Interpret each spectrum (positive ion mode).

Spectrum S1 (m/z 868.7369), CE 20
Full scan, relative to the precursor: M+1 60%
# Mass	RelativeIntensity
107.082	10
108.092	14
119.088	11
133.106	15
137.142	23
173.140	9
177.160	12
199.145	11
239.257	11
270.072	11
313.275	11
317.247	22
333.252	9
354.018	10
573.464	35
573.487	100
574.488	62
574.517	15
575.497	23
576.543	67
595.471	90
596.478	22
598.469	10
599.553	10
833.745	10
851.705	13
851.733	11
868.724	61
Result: Ion formula C55H98NO6+; adduct and structure open. RT 480 s.
Annotated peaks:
m/z 595.471 C39H63O4+
m/z 574.517 C37H68NO3+
m/z 574.488 C36H64NO4+
m/z 573.487 C37H65O4+
m/z 317.247 C21H33O2+
m/z 313.275 C19H37O3+

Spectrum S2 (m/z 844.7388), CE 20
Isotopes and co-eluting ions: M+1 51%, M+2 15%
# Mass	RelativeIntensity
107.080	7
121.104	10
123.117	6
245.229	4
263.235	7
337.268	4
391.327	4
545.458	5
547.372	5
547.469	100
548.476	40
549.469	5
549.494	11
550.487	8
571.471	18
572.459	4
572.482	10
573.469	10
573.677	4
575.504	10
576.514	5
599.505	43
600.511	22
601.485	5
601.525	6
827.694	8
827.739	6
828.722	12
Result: Lipid: TG 50:4 (C53H94O6, [M+NH4]+). RT 486 s.
Annotated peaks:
m/z 601.485 C38H65O5+
m/z 599.505 C39H67O4+
m/z 575.504 C37H67O4+
m/z 571.471 C37H63O4+
m/z 550.487 C34H64NO4+
m/z 547.469 C35H63O4+
m/z 545.458 C35H61O4+
m/z 263.235 C18H31O+
m/z 123.117 C9H15+

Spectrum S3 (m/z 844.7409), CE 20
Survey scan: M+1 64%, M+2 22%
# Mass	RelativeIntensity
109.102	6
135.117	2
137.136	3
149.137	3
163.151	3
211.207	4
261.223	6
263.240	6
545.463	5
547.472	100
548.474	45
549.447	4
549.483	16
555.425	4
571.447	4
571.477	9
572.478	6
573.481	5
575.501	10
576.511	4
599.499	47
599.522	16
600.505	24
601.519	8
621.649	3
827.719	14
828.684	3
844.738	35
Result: Level 3: TG 50:4 | C53H94O6 | [M+NH4]+. Sum composition; the individual chains are not resolved. RT 485 s.
Annotated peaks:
m/z 844.738 C53H98NO6+ (precursor)
m/z 827.719 C53H95O6+
m/z 601.519 C39H69O4+
m/z 599.522 C36H71O6+
m/z 599.499 C39H67O4+
m/z 575.501 C37H67O4+
m/z 549.483 C35H65O4+
m/z 547.472 C35H63O4+
m/z 261.223 C18H29O+
m/z 109.102 C8H13+

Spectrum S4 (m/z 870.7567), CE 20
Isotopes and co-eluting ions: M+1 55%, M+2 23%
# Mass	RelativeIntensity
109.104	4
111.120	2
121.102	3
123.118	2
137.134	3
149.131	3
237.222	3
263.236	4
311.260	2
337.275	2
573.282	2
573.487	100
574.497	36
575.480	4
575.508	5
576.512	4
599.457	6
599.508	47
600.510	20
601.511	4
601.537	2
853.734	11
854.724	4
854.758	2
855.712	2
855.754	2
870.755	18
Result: triacylglycerol; TG 52:5; C55H96O6; [M+NH4]+. RT 486 s.
Annotated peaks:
m/z 870.755 C55H100NO6+ (precursor)
m/z 853.734 C55H97O6+
m/z 599.508 C39H67O4+
m/z 575.508 C37H67O4+
m/z 573.487 C37H65O4+
m/z 263.236 C18H31O+

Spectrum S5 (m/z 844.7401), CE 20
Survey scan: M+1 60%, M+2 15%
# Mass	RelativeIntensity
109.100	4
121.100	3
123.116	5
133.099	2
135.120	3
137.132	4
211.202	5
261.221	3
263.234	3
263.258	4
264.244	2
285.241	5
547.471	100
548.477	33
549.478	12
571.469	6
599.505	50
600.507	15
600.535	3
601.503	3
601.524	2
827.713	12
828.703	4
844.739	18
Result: Lipid: TG 50:4 (C53H94O6, [M+NH4]+). Only the total of carbons and double bonds is known. RT 484 s.
Annotated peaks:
m/z 844.739 C53H98NO6+ (precursor)
m/z 828.703 C52H94NO6+
m/z 827.713 C53H95O6+
m/z 599.505 C39H67O4+
m/z 571.469 C37H63O4+
m/z 547.471 C35H63O4+
m/z 285.241 C17H33O3+
m/z 123.116 C9H15+

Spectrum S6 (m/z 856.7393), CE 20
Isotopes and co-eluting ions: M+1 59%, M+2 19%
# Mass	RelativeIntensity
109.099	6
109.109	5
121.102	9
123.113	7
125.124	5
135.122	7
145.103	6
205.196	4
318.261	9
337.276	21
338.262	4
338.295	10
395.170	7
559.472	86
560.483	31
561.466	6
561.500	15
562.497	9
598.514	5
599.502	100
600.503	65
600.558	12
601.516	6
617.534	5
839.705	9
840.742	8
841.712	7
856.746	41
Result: Ion formula C54H98NO6+; adduct and structure open. Class: Glycerolipids. RT 480 s.
Annotated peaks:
m/z 856.746 C54H98NO6+ (precursor)
m/z 601.516 C39H69O4+
m/z 600.558 C36H74NO5+
m/z 600.503 C38H66NO4+
m/z 599.502 C39H67O4+
m/z 559.472 C36H63O4+
m/z 205.196 C15H25+
m/z 121.102 C9H13+

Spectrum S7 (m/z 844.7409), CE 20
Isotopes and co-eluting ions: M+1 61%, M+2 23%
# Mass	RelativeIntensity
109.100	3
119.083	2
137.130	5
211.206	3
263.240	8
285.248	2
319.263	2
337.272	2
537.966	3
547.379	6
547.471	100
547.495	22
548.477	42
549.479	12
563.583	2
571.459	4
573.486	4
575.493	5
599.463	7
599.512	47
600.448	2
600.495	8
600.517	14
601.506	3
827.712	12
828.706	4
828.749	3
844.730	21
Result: Ion formula C53H98NO6+; adduct and structure open. RT 483 s.
Annotated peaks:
m/z 844.730 C53H98NO6+ (precursor)
m/z 827.712 C53H95O6+
m/z 600.495 C38H66NO4+
m/z 547.495 C32H67O6+
m/z 547.471 C35H63O4+

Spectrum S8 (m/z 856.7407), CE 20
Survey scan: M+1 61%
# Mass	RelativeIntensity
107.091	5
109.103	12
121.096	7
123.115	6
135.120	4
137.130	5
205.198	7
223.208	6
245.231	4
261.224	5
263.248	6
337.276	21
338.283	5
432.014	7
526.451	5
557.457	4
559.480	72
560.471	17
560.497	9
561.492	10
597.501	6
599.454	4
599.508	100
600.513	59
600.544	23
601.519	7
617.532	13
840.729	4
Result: Ion formula C54H98NO6+; adduct and structure open. Class: Glycerolipids. RT 483 s.
Annotated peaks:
m/z 599.508 C39H67O4+
m/z 561.492 C36H65O4+
m/z 560.471 C35H62NO4+
m/z 557.457 C36H61O4+
m/z 526.451 C31H60NO5+
m/z 338.283 C24H36N+

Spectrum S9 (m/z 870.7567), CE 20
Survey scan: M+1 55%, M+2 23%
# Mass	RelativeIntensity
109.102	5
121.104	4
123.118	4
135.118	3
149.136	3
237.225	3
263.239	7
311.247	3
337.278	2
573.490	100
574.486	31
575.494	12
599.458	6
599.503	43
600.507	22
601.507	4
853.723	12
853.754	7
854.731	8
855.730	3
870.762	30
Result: Ion formula C55H100NO6+; adduct and structure open. RT 486 s.
Annotated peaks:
m/z 870.762 C55H100NO6+ (precursor)
m/z 853.723 C55H97O6+
m/z 599.503 C39H67O4+
m/z 574.486 C36H64NO4+
m/z 573.490 C37H65O4+
m/z 263.239 C18H31O+
m/z 109.102 C8H13+

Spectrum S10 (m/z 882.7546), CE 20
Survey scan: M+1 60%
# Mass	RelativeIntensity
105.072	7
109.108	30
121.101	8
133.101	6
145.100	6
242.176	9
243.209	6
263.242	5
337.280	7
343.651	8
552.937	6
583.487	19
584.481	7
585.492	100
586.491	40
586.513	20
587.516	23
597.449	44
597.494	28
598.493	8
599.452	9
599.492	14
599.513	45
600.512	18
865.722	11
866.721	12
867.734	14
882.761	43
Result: Ion formula C56H100NO6+; adduct and structure open. Class: Glycerolipids. RT 485 s.
Annotated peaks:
m/z 882.761 C56H100NO6+ (precursor)
m/z 866.721 C55H96NO6+
m/z 865.722 C56H97O6+
m/z 597.449 C38H61O5+
m/z 585.492 C38H65O4+
m/z 242.176 C13H24NO3+
m/z 145.100 C11H13+
m/z 133.101 C10H13+
m/z 121.101 C9H13+

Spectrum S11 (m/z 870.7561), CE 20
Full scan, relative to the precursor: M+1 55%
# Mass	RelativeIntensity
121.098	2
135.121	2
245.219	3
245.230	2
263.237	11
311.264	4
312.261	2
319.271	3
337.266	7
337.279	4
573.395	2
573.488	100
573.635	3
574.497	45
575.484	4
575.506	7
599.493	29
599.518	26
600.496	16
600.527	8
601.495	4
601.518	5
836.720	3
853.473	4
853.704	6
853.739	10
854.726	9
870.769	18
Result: Ion formula C55H100NO6+; adduct and structure open. RT 485 s.
Annotated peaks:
m/z 854.726 C54H96NO6+
m/z 601.518 C39H69O4+
m/z 600.496 C38H66NO4+
m/z 575.506 C37H67O4+
m/z 573.488 C37H65O4+
m/z 263.237 C18H31O+

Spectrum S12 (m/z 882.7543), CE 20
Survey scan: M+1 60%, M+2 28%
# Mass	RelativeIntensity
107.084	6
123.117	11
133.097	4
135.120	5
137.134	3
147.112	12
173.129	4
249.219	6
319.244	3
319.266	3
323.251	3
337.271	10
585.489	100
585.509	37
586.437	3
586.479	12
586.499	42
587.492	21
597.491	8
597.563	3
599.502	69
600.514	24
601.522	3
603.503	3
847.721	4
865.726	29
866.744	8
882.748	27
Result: Ion formula C56H100NO6+; adduct and structure open. RT 482 s.
Annotated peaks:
m/z 882.748 C56H100NO6+ (precursor)
m/z 865.726 C56H97O6+
m/z 847.721 C56H95O5+
m/z 599.502 C39H67O4+
m/z 597.491 C39H65O4+
m/z 586.479 C37H64NO4+
m/z 585.509 C35H69O6+
m/z 585.489 C38H65O4+
m/z 337.271 C21H37O3+
m/z 249.219 C17H29O+
m/z 123.117 C9H15+

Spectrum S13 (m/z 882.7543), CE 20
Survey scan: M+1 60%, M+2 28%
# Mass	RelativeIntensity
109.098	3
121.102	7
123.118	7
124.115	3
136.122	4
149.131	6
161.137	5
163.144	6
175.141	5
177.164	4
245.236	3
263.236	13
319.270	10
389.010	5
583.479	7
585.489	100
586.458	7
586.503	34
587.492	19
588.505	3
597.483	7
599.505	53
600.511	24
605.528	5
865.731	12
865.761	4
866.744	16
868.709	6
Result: Ion formula C56H100NO6+; adduct and structure open. RT 481 s.
Annotated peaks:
m/z 865.731 C56H97O6+
m/z 605.528 C42H69O2+
m/z 599.505 C39H67O4+
m/z 597.483 C39H65O4+
m/z 586.503 C34H68NO6+
m/z 585.489 C38H65O4+
m/z 263.236 C18H31O+
m/z 177.164 C13H21+
m/z 121.102 C9H13+

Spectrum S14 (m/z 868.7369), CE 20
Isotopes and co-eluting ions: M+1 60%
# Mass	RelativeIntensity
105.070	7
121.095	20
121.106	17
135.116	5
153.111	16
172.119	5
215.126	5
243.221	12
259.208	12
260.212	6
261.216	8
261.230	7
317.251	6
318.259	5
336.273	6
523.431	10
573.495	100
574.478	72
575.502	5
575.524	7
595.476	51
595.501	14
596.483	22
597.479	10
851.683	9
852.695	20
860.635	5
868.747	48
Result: Ion formula C55H98NO6+; adduct and structure open. RT 480 s.
Annotated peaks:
m/z 868.747 C55H98NO6+ (precursor)
m/z 595.476 C39H63O4+
m/z 575.524 C34H71O6+
m/z 336.273 C17H38NO5+
m/z 259.208 C18H27O+
m/z 215.126 C11H19O4+
m/z 135.116 C10H15+
m/z 105.070 C8H9+

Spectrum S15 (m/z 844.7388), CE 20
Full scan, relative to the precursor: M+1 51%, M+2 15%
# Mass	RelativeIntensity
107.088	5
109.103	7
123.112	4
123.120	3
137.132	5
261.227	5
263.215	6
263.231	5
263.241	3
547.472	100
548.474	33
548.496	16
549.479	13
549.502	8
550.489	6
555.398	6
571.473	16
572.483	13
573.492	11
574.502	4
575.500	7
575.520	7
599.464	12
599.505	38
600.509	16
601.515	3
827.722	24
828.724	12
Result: Lipid: TG 50:4 (C53H94O6, [M+NH4]+). Only the total of carbons and double bonds is known. RT 486 s.
Annotated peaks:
m/z 599.505 C39H67O4+
m/z 575.520 C34H71O6+
m/z 575.500 C37H67O4+
m/z 574.502 C33H68NO6+
m/z 573.492 C37H65O4+
m/z 571.473 C37H63O4+
m/z 547.472 C35H63O4+
m/z 137.132 C10H17+

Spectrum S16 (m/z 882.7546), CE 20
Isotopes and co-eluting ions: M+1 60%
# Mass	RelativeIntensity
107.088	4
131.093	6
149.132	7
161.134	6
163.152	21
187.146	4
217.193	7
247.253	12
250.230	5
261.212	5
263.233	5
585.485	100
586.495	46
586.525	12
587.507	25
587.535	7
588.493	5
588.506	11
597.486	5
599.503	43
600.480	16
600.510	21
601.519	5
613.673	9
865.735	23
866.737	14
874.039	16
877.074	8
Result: [M+NH4]+ of TG 53:6, C56H96O6 (rule-based lipid annotation). RT 484 s.
Annotated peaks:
m/z 865.735 C56H97O6+
m/z 601.519 C39H69O4+
m/z 599.503 C39H67O4+
m/z 597.486 C39H65O4+
m/z 587.535 C39H71O3+
m/z 587.507 C38H67O4+
m/z 585.485 C38H65O4+
m/z 217.193 C16H25+
m/z 161.134 C12H17+
m/z 149.132 C11H17+

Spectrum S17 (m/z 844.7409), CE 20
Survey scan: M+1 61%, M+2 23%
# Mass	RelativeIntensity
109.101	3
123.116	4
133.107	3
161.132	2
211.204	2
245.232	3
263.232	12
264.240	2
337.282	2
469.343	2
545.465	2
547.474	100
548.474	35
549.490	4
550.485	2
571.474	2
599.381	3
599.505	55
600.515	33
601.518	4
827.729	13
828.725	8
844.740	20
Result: Ion formula C53H98NO6+; adduct and structure open. Class: Glycerolipids. RT 483 s.
Annotated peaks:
m/z 844.740 C53H98NO6+ (precursor)
m/z 600.515 C35H70NO6+
m/z 599.505 C39H67O4+
m/z 549.490 C35H65O4+
m/z 547.474 C35H63O4+
m/z 123.116 C9H15+

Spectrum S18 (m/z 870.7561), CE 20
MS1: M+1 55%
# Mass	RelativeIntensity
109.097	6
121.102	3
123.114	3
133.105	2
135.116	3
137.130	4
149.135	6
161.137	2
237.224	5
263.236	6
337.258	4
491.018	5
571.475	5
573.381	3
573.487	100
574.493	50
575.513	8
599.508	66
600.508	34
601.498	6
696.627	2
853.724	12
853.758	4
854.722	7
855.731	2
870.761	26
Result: [M+NH4]+ of TG 52:5, C55H96O6 (rule-based lipid annotation). RT 486 s.
Annotated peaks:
m/z 870.761 C55H100NO6+ (precursor)
m/z 854.722 C54H96NO6+
m/z 853.724 C55H97O6+
m/z 599.508 C39H67O4+
m/z 573.487 C37H65O4+
m/z 571.475 C37H63O4+
m/z 263.236 C18H31O+

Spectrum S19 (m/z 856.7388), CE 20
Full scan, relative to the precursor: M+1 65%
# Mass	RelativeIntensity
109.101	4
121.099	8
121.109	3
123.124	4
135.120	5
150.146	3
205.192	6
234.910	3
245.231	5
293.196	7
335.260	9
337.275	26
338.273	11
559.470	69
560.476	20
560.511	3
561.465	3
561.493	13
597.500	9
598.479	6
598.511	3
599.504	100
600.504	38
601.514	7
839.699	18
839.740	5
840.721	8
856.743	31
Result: triacylglycerol; TG 51:5; C54H94O6; [M+NH4]+. RT 482 s.
Annotated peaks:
m/z 856.743 C54H98NO6+ (precursor)
m/z 601.514 C39H69O4+
m/z 599.504 C39H67O4+
m/z 598.479 C38H64NO4+
m/z 559.470 C36H63O4+
m/z 337.275 C21H37O3+
m/z 335.260 C21H35O3+
m/z 293.196 C14H29O6+

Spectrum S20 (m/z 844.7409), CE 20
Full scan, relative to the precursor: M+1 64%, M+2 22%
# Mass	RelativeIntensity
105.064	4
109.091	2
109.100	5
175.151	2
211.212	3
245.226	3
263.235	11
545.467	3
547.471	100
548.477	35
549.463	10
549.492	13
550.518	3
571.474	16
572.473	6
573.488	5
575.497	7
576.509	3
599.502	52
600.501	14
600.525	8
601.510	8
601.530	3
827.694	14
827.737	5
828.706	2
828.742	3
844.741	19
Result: [M+NH4]+ of TG 50:4, C53H94O6 (rule-based lipid annotation). Sum composition; the individual chains are not resolved. RT 485 s.
Annotated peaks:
m/z 844.741 C53H98NO6+ (precursor)
m/z 600.525 C35H70NO6+
m/z 600.501 C38H66NO4+
m/z 599.502 C39H67O4+
m/z 573.488 C37H65O4+
m/z 571.474 C37H63O4+
m/z 549.492 C35H65O4+
m/z 547.471 C35H63O4+
m/z 263.235 C18H31O+
m/z 109.100 C8H13+

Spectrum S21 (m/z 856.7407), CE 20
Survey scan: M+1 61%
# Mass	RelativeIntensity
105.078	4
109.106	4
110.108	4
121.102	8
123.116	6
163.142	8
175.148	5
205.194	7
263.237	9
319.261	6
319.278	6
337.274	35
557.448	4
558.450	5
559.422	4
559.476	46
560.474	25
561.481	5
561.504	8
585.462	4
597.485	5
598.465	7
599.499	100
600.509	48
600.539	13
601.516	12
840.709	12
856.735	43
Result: [M+NH4]+ of TG 51:5, C54H94O6 (rule-based lipid annotation). RT 483 s.
Annotated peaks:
m/z 856.735 C54H98NO6+ (precursor)
m/z 840.709 C53H94NO6+
m/z 601.516 C39H69O4+
m/z 600.539 C39H70NO3+
m/z 599.499 C39H67O4+
m/z 597.485 C39H65O4+
m/z 561.504 C33H69O6+
m/z 559.476 C36H63O4+
m/z 558.450 C35H60NO4+
m/z 337.274 C21H37O3+
m/z 319.261 C21H35O2+
m/z 263.237 C18H31O+
m/z 205.194 C15H25+
m/z 175.148 C13H19+
m/z 123.116 C9H15+
m/z 121.102 C9H13+

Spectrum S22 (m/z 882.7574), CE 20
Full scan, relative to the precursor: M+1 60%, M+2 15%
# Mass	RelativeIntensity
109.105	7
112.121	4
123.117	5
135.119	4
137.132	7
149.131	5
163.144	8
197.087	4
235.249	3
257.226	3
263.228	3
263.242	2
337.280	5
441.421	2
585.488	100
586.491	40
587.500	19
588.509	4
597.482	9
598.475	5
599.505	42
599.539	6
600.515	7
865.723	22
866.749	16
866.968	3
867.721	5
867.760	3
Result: triacylglycerol; TG 53:6; C56H96O6; [M+NH4]+. Only the total of carbons and double bonds is known. RT 483 s.
Annotated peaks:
m/z 865.723 C56H97O6+
m/z 600.515 C35H70NO6+
m/z 599.539 C40H71O3+
m/z 599.505 C39H67O4+
m/z 587.500 C38H67O4+
m/z 585.488 C38H65O4+
m/z 137.132 C10H17+
m/z 123.117 C9H15+

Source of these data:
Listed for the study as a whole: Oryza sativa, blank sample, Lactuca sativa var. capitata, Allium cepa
Acquired on: Waters Xevo G2 Q-Tof
Run details: tissue: Endosperm; organism: Triticum aestivum; cultivar: Nanbu komugi
Dataset: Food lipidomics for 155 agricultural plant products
